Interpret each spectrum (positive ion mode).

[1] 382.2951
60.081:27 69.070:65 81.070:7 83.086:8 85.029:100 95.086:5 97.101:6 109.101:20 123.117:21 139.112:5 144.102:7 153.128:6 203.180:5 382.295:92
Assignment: Fragments are those of a acylcarnitine. Mass fits CAR 15:2, C22H39NO4, as [M+H]+. tR 4.7 min.
Annotated peaks: 382.295: precursor; 203.180: C15H23+; 153.128: C10H17O+; 144.102: C7H14NO2+; 139.112: C9H15O+; 123.117: C9H15+; 109.101: C8H13+; 97.101: C7H13+; 95.086: C7H11+; 85.029: C4H5O2+; 83.086: C6H11+; 81.070: C6H9+; 69.070: C5H9+; 60.081: C3H10N+

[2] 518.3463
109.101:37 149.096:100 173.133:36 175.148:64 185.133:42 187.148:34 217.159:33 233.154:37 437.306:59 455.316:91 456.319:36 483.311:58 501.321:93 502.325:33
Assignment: C30H48NO6+; most likely C30H44O6 as [M+NH4]+. No structure assigned. tR 4.7 min.
Annotated peaks: 501.321: C30H45O6+ loss of NH3; 483.311: C30H43O5+ loss of H2O + NH3; 455.316: C29H43O4+ loss of CH5NO2; 437.306: C29H41O3+ loss of CH7NO3; 233.154: C15H21O2+; 217.159: C15H21O+; 187.148: C14H19+; 185.133: C14H17+; 175.148: C13H19+; 173.133: C13H17+; 149.096: C10H13O+; 109.101: C8H13+

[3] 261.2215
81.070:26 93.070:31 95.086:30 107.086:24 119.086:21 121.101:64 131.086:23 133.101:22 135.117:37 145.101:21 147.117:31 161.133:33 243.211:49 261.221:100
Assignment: The ion is C18H29O+. tR 4.7 min.
Annotated peaks: 261.221: precursor; 243.211: C18H27+ loss of H2O; 161.133: C12H17+; 147.117: C11H15+; 145.101: C11H13+; 135.117: C10H15+; 133.101: C10H13+; 131.086: C10H11+; 119.086: C9H11+; 107.086: C8H11+; 95.086: C7H11+; 93.070: C7H9+; 81.070: C6H9+

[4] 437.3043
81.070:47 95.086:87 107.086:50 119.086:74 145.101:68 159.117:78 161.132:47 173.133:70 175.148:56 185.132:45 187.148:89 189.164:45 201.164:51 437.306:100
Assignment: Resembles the [M+H-H2O]+ spectrum of enoxolone (CC1(C(=O)O)CCC2(C)CCC3(C)C(=CC(=O)C4C5(C)CCC(O)C(C)(C)C5CCC43C)C2C1, m/z 453.3363); the precursor differs by -CH4. Ion formula C29H41O3+. Treat the relationship as a lead only. Possibly an in-source product of scan 2. tR 4.7 min.
Annotated peaks: 437.306: precursor; 201.164: C15H21+; 189.164: C14H21+; 187.148: C14H19+; 185.132: C14H17+; 175.148: C13H19+; 173.133: C13H17+; 161.132: C12H17+; 159.117: C12H15+; 145.101: C11H13+; 119.086: C9H11+; 107.086: C8H11+; 95.086: C7H11+; 81.070: C6H9+

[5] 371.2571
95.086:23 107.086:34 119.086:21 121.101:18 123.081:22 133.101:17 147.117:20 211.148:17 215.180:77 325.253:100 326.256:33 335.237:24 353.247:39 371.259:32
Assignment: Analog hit: 12-Ketolithocholic acid | CC(CCC(=O)O)C1CCC2C3CCC4CC(O)CCC4(C)C3CC(=O)C12C | [M+H-2H2O]+ | delta +15.9949 | +O. Ion formula C24H35O3+. The scaffold is a hypothesis. tR 4.7 min.
Annotated peaks: 371.259: precursor; 353.247: C24H33O2+ loss of H2O; 335.237: C24H31O+ loss of 2 H2O; 325.253: C23H33O+ loss of CH2O2; 215.180: C16H23+; 211.148: C16H19+; 147.117: C11H15+; 133.101: C10H13+; 123.081: C8H11O+; 119.086: C9H11+; 107.086: C8H11+; 95.086: C7H11+

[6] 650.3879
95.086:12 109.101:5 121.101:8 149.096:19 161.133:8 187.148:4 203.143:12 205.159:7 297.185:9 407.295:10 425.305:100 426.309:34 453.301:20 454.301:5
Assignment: The ion is C35H56NO10+. tR 4.7 min.
Annotated peaks: 453.301: C29H41O4+; 425.305: C28H41O3+; 407.295: C28H39O2+; 297.185: C20H25O2+; 205.159: C14H21O+; 203.143: C14H19O+; 187.148: C14H19+; 161.133: C12H17+; 149.096: C10H13O+; 109.101: C8H13+; 95.086: C7H11+

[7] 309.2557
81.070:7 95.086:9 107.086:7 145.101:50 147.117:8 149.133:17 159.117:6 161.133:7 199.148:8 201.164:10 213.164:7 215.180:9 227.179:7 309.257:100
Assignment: The ion is C23H33+. Possibly formed in the source. tR 4.7 min.
Annotated peaks: 309.257: precursor; 227.179: C17H23+ loss of C6H10; 215.180: C16H23+ loss of C7H10; 213.164: C16H21+ loss of C7H12; 201.164: C15H21+; 199.148: C15H19+; 161.133: C12H17+; 159.117: C12H15+; 149.133: C11H17+; 147.117: C11H15+; 145.101: C11H13+; 107.086: C8H11+; 95.086: C7H11+; 81.070: C6H9+

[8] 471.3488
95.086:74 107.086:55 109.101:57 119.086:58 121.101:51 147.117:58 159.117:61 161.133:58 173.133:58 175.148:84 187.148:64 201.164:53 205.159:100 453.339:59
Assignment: C30H47O4+; most likely C30H46O4 as [M+H]+. No structure assigned. Class: Prenol lipids. tR 4.8 min.
Candidates for C30H46O4 [M+H]+, with the chance of each: C=C(C)C1CCC2(C(=O)O)CCC3(C)C(CCC4C5(C)CCC(=O)C(C)(C)C5C(O)CC43C)C12 (10%); Gypsogenin, CC1(C)CCC2(C(=O)O)CCC3(C)C(=CCC4C5(C)CCC(O)C(C)(C=O)C5CCC43C)C2C1 (7%); something else (83%)
Annotated peaks: 453.339: C30H45O3+ loss of H2O; 205.159: C14H21O+; 201.164: C15H21+; 187.148: C14H19+; 175.148: C13H19+; 173.133: C13H17+; 161.133: C12H17+; 159.117: C12H15+; 147.117: C11H15+; 119.086: C9H11+; 109.101: C8H13+; 107.086: C8H11+; 95.086: C7H11+

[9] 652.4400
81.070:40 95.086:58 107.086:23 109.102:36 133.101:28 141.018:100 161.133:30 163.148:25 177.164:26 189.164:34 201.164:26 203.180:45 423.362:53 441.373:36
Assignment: C36H62NO9+; most likely C36H58O9 as [M+NH4]+. No structure assigned. tR 4.8 min.
Annotated peaks: 441.373: C30H49O2+; 423.362: C30H47O+; 203.180: C15H23+; 201.164: C15H21+; 189.164: C14H21+; 177.164: C13H21+; 163.148: C12H19+; 161.133: C12H17+; 141.018: C6H5O4+; 133.101: C10H13+; 109.102: C8H13+; 107.086: C8H11+; 95.086: C7H11+; 81.070: C6H9+

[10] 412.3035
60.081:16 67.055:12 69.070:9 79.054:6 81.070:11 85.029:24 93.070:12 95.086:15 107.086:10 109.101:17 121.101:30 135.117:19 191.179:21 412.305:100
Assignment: CAR 16:2;O, C23H41NO5, [M+H]+; acylcarnitine by its class-specific fragments. tR 4.8 min.
Annotated peaks: 412.305: precursor; 191.179: C14H23+; 135.117: C10H15+; 109.101: C8H13+; 107.086: C8H11+; 95.086: C7H11+; 93.070: C7H9+; 85.029: C4H5O2+; 81.070: C6H9+; 79.054: C6H7+; 69.070: C5H9+; 67.055: C5H7+; 60.081: C3H10N+

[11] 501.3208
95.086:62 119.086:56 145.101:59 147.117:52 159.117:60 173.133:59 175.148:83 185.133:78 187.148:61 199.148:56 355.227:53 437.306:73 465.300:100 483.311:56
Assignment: The ion is C30H45O6+. tR 4.9 min.
Annotated peaks: 483.311: C30H43O5+ loss of H2O; 465.300: C30H41O4+ loss of 2 H2O; 437.306: C29H41O3+ loss of CH2O2 + H2O; 355.227: C23H31O3+; 199.148: C15H19+; 187.148: C14H19+; 185.133: C14H17+; 175.148: C13H19+; 173.133: C13H17+; 159.117: C12H15+; 147.117: C11H15+; 145.101: C11H13+; 119.086: C9H11+; 95.086: C7H11+

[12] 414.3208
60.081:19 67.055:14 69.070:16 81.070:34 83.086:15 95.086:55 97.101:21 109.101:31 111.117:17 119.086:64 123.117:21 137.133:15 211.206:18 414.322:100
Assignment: The ion is C23H44NO5+. tR 4.9 min.
Annotated peaks: 414.322: precursor; 211.206: C14H27O+; 137.133: C10H17+; 123.117: C9H15+; 119.086: C9H11+; 111.117: C8H15+; 109.101: C8H13+; 97.101: C7H13+; 95.086: C7H11+; 83.086: C6H11+; 81.070: C6H9+; 69.070: C5H9+; 67.055: C5H7+; 60.081: C3H10N+

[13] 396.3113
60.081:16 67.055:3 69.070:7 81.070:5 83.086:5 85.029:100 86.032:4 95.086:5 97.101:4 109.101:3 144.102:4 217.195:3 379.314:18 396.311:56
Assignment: Level 3: CAR 16:2 | C23H41NO4 | [M+H]+. tR 5.0 min.
Annotated peaks: 396.311: precursor; 95.086: C7H11+; 85.029: C4H5O2+; 83.086: C6H11+; 81.070: C6H9+; 69.070: C5H9+; 60.081: C3H10N+

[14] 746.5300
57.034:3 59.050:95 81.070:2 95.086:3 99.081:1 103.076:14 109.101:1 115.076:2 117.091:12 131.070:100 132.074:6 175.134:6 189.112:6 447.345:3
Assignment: C36H76NO14+; most likely C36H72O14 as [M+NH4]+. No structure assigned. Class: Organooxygen compounds. tR 5.0 min.
Candidates for C36H72O14 [M+NH4]+, with the chance of each: CC(O)COC(C)COC(C)COC(C)COC(C)COC(C)COC(C)COC(C)COC(C)COC(C)COC(C)COCCC(=O)O (16%); something else (84%)
Annotated peaks: 189.112: C9H17O4+; 175.134: C9H19O3+; 131.070: C6H11O3+; 117.091: C6H13O2+; 103.076: C5H11O2+; 59.050: C3H7O+

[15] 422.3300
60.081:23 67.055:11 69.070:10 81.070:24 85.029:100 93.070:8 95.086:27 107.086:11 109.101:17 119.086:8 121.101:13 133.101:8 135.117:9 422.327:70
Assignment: The ion is C25H44NO4+. Class: Fatty Acyls. tR 5.1 min.
Annotated peaks: 422.327: precursor; 135.117: C10H15+; 133.101: C10H13+; 119.086: C9H11+; 109.101: C8H13+; 107.086: C8H11+; 95.086: C7H11+; 93.070: C7H9+; 85.029: C4H5O2+; 81.070: C6H9+; 69.070: C5H9+; 67.055: C5H7+; 60.081: C3H10N+

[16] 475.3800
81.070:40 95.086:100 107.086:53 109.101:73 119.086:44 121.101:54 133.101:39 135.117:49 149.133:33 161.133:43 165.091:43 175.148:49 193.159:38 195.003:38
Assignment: The ion is C30H51O4+. Class: Prenol lipids. tR 5.1 min.
Annotated peaks: 193.159: C13H21O+; 175.148: C13H19+; 165.091: C10H13O2+; 161.133: C12H17+; 149.133: C11H17+; 135.117: C10H15+; 133.101: C10H13+; 119.086: C9H11+; 109.101: C8H13+; 107.086: C8H11+; 95.086: C7H11+; 81.070: C6H9+

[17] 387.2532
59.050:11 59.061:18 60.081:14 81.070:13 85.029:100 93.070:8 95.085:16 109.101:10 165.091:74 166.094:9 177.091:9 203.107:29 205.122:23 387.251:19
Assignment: The ion is C24H35O4+. tR 5.2 min.
Annotated peaks: 387.251: precursor; 205.122: C13H17O2+; 203.107: C13H15O2+; 177.091: C11H13O2+; 165.091: C10H13O2+; 109.101: C8H13+; 95.085: C7H11+; 93.070: C7H9+; 85.029: C4H5O2+; 81.070: C6H9+; 59.050: C3H7O+

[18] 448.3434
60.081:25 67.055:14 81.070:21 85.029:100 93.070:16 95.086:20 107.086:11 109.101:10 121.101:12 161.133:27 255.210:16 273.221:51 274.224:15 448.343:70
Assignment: Level 3: C27H45NO4 | [M+H]+ | CAR 20:4 or isomer. Class: acylcarnitine. tR 5.2 min.
Annotated peaks: 448.343: precursor; 161.133: C12H17+; 109.101: C8H13+; 107.086: C8H11+; 95.086: C7H11+; 93.070: C7H9+; 85.029: C4H5O2+; 81.070: C6H9+; 67.055: C5H7+; 60.081: C3H10N+

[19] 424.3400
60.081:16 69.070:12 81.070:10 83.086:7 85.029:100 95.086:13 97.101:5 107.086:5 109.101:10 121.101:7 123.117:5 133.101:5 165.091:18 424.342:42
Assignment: The ion is C25H46NO4+. Class: Fatty Acyls. tR 5.2 min.
Annotated peaks: 424.342: precursor; 165.091: C10H13O2+; 133.101: C10H13+; 123.117: C9H15+; 109.101: C8H13+; 107.086: C8H11+; 97.101: C7H13+; 95.086: C7H11+; 85.029: C4H5O2+; 83.086: C6H11+; 81.070: C6H9+; 69.070: C5H9+; 60.081: C3H10N+

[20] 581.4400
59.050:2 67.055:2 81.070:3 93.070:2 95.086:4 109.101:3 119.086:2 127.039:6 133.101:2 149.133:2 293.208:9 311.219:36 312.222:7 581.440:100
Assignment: C32H62NaO7+; most likely C32H62O7 as [M+Na]+. No structure assigned. tR 5.2 min.
Annotated peaks: 581.440: precursor; 311.219: C16H32NaO4+; 293.208: C16H30NaO3+; 149.133: C11H17+; 133.101: C10H13+; 127.039: C6H7O3+; 119.086: C9H11+; 109.101: C8H13+; 95.086: C7H11+; 93.070: C7H9+; 81.070: C6H9+; 67.055: C5H7+; 59.050: C3H7O+

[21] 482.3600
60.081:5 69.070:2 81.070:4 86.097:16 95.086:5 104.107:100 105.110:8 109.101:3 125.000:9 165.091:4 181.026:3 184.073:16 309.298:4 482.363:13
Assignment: Level 3: C24H52NO6P | [M+H]+ | LPC O-16:0 or isomer. tR 5.2 min.
Annotated peaks: 482.363: precursor; 184.073: C5H15NO4P+; 125.000: C2H6O4P+; 104.107: C5H14NO+; 86.097: C5H12N+; 60.081: C3H10N+

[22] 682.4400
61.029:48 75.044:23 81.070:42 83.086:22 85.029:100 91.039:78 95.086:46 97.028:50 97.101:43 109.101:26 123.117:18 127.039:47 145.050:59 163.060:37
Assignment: C33H64NO13+; most likely C33H60O13 as [M+NH4]+. No structure assigned. tR 5.3 min.
Annotated peaks: 163.060: C6H11O5+; 145.050: C6H9O4+; 127.039: C6H7O3+; 123.117: C9H15+; 109.101: C8H13+; 97.101: C7H13+; 97.028: C5H5O2+; 95.086: C7H11+; 91.039: C3H7O3+; 85.029: C4H5O2+; 83.086: C6H11+; 81.070: C6H9+; 75.044: C3H7O2+; 61.029: C2H5O2+

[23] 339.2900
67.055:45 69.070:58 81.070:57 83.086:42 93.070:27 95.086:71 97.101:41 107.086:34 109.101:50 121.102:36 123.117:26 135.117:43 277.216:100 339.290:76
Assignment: The ion is C21H39O3+. tR 5.3 min.
Annotated peaks: 339.290: precursor; 277.216: C18H29O2+ loss of C3H10O; 135.117: C10H15+; 123.117: C9H15+; 109.101: C8H13+; 107.086: C8H11+; 97.101: C7H13+; 95.086: C7H11+; 93.070: C7H9+; 83.086: C6H11+; 81.070: C6H9+; 69.070: C5H9+; 67.055: C5H7+

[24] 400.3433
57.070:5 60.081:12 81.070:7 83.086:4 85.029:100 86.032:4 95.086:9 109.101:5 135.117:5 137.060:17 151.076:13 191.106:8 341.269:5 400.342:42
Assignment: CAR 16:0, C23H45NO4, [M+H]+; acylcarnitine by its class-specific fragments. The spectrum gives chain length, not branching or attachment site. tR 5.3 min.
Annotated peaks: 400.342: precursor; 341.269: C20H37O4+ loss of C3H9N; 191.106: C12H15O2+; 151.076: C9H11O2+; 137.060: C8H9O2+; 135.117: C10H15+; 109.101: C8H13+; 95.086: C7H11+; 85.029: C4H5O2+; 83.086: C6H11+; 81.070: C6H9+; 60.081: C3H10N+; 57.070: C4H9+

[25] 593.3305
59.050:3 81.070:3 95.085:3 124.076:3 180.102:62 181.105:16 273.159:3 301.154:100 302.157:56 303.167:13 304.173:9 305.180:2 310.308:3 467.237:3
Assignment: The ion is C33H45N4O6+. Class: Tetrapyrroles and derivatives. tR 5.4 min.
Annotated peaks: 303.167: C12H23N4O5+; 302.157: C12H22N4O5+•; 301.154: C17H21N2O3+; 180.102: C10H14NO2+

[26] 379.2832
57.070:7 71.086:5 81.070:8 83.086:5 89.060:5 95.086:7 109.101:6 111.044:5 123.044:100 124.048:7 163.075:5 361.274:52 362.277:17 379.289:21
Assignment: C23H39O4+; most likely C23H38O4 as [M+H]+. No structure assigned. tR 5.4 min.
Annotated peaks: 379.289: precursor; 361.274: C23H37O3+ loss of H2O; 163.075: C10H11O2+; 123.044: C7H7O2+; 111.044: C6H7O2+; 109.101: C8H13+; 95.086: C7H11+; 83.086: C6H11+; 81.070: C6H9+; 71.086: C5H11+; 57.070: C4H9+

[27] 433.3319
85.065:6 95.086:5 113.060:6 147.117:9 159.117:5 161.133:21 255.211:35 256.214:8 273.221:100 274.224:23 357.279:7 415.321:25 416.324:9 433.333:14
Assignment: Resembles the [M+H]+ spectrum of Tigogenin (CC1CCC2(OC1)OC1CC3C4CCC5CC(O)CCC5(C)C4CCC3(C)C1C2C, m/z 417.3363); the precursor differs by +O. Likely C27H44O4, observed as [M+H]+. The scaffold is a hypothesis. tR 5.4 min.
Annotated peaks: 433.333: precursor; 273.221: C19H29O+; 255.211: C19H27+; 161.133: C12H17+; 159.117: C12H15+; 147.117: C11H15+; 95.086: C7H11+; 85.065: C5H9O+

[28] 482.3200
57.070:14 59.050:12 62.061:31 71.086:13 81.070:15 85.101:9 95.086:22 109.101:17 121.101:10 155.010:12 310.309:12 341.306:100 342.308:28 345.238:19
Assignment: C23H48NO7P, [M+H]+: LPE 18:0 or an isomer (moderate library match). tR 5.4 min.
Annotated peaks: 341.306: C21H41O3+; 310.309: C20H40NO+; 155.010: C3H8O5P+; 109.101: C8H13+; 95.086: C7H11+; 85.101: C6H13+; 81.070: C6H9+; 71.086: C5H11+; 62.061: C2H8NO+; 57.070: C4H9+

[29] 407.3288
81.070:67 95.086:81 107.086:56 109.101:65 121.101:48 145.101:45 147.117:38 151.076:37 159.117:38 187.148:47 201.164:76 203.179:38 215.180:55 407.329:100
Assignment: The ion is C29H43O+. tR 5.4 min.
Annotated peaks: 407.329: precursor; 215.180: C16H23+; 203.179: C15H23+; 201.164: C15H21+; 187.148: C14H19+; 159.117: C12H15+; 147.117: C11H15+; 145.101: C11H13+; 109.101: C8H13+; 107.086: C8H11+; 95.086: C7H11+; 81.070: C6H9+

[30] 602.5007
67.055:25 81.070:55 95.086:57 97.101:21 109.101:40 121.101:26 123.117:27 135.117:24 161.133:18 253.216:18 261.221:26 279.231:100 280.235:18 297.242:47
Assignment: C34H68NO7+; most likely C34H64O7 as [M+NH4]+. No structure assigned. tR 5.4 min.
Annotated peaks: 297.242: C18H33O3+; 279.231: C18H31O2+; 261.221: C18H29O+; 253.216: C16H29O2+; 161.133: C12H17+; 135.117: C10H15+; 123.117: C9H15+; 109.101: C8H13+; 97.101: C7H13+; 95.086: C7H11+; 81.070: C6H9+; 67.055: C5H7+

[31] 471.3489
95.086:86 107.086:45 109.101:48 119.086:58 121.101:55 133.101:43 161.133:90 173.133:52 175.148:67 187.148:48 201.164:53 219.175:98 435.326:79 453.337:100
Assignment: C30H47O4+; most likely C30H46O4 as [M+H]+. No structure assigned. Class: Prenol lipids. tR 5.4 min.
Annotated peaks: 453.337: C30H45O3+ loss of H2O; 435.326: C30H43O2+ loss of 2 H2O; 219.175: C15H23O+; 201.164: C15H21+; 187.148: C14H19+; 175.148: C13H19+; 173.133: C13H17+; 161.133: C12H17+; 133.101: C10H13+; 119.086: C9H11+; 109.101: C8H13+; 107.086: C8H11+; 95.086: C7H11+

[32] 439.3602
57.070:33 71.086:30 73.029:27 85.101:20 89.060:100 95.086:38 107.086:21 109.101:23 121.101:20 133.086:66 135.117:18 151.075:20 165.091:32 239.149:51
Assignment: The ion is C30H47O2+. tR 5.5 min.
Annotated peaks: 165.091: C10H13O2+; 151.075: C9H11O2+; 135.117: C10H15+; 109.101: C8H13+; 107.086: C8H11+; 95.086: C7H11+; 85.101: C6H13+; 73.029: C3H5O2+; 71.086: C5H11+; 57.070: C4H9+

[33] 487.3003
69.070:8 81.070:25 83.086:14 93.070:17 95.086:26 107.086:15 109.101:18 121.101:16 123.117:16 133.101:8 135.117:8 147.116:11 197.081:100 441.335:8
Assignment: The ion is C29H43O6+. Class: Prenol lipids. tR 5.6 min.
Annotated peaks: 197.081: C10H13O4+; 147.116: C11H15+; 135.117: C10H15+; 133.101: C10H13+; 123.117: C9H15+; 109.101: C8H13+; 107.086: C8H11+; 95.086: C7H11+; 93.070: C7H9+; 83.086: C6H11+; 81.070: C6H9+; 69.070: C5H9+

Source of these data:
Source: Mus musculus
Instrument: Q Exactive
Preparation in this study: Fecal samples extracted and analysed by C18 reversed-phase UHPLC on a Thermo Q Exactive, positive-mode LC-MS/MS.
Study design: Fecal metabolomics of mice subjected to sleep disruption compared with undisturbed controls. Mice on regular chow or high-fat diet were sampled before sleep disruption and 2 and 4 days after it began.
This injection: method: C18 RP UHPLC, Q Exactive, positive mode; latitude and longitude as deposited: 42.06 N, 87.67 W; time: day 2 of sleep disruption; material: feces; treatment: control (no sleep disruption); medium: regular chow diet; strain: C57BL/6N
Dataset: ONR MouseStudy
